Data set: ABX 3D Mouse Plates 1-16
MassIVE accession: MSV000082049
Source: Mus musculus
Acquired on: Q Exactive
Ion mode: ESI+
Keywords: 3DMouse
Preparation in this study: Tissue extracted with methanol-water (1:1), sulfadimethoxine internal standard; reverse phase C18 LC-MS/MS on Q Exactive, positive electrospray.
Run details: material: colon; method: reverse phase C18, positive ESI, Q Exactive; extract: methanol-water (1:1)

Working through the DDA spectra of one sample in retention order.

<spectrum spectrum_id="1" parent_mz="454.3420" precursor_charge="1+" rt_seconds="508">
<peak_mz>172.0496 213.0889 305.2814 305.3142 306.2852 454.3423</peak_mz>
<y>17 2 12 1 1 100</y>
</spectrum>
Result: Unknown.

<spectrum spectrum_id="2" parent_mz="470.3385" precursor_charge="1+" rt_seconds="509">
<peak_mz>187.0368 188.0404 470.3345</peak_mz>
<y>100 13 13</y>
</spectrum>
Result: No annotation.

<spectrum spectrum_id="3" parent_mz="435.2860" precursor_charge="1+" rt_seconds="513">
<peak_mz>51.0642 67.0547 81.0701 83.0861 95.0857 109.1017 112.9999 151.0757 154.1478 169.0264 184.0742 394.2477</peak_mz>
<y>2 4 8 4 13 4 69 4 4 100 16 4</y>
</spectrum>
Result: Likely formula C22H43O6P ([M+H]+, ion C22H44O6P+). Confidence 0.96.
Peak formulas, by exact mass: 81.0701: C6H9+; 95.0857: C7H11+; 109.1017: C8H13+; 112.9999: CH6O4P+; 169.0264: C4H10O5P+
Structure candidates for C22H43O6P [M+H]+, most likely first: CCCCCCCCC=CCCCCCCC=COCC(O)COP(=O)(O)OC (in silico) 15%; something else 85%

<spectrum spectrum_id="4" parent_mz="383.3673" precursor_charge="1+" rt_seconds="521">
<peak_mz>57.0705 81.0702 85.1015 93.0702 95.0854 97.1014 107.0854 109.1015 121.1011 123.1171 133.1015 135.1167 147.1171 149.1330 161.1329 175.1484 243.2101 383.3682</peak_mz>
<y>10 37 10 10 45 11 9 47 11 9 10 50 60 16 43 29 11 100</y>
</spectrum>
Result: Composition C28H47+; not identified further. Class: Steroids and steroid derivatives. Confidence 1.00.
Peak formulas, by exact mass: 57.0705: C4H9+; 81.0702: C6H9+; 85.1015: C6H13+; 93.0702: C7H9+; 95.0854: C7H11+; 97.1014: C7H13+; 107.0854: C8H11+; 109.1015: C8H13+; 121.1011: C9H13+; 123.1171: C9H15+; 133.1015: C10H13+; 135.1167: C10H15+; 147.1171: C11H15+; 149.1330: C11H17+; 161.1329: C12H17+; 175.1484: C13H19+; 243.2101: C18H27+; 383.3682: C28H47+ (precursor)

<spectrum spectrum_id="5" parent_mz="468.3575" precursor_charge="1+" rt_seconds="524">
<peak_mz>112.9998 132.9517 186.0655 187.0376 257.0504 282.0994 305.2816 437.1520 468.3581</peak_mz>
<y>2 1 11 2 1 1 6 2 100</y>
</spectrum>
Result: No annotation.
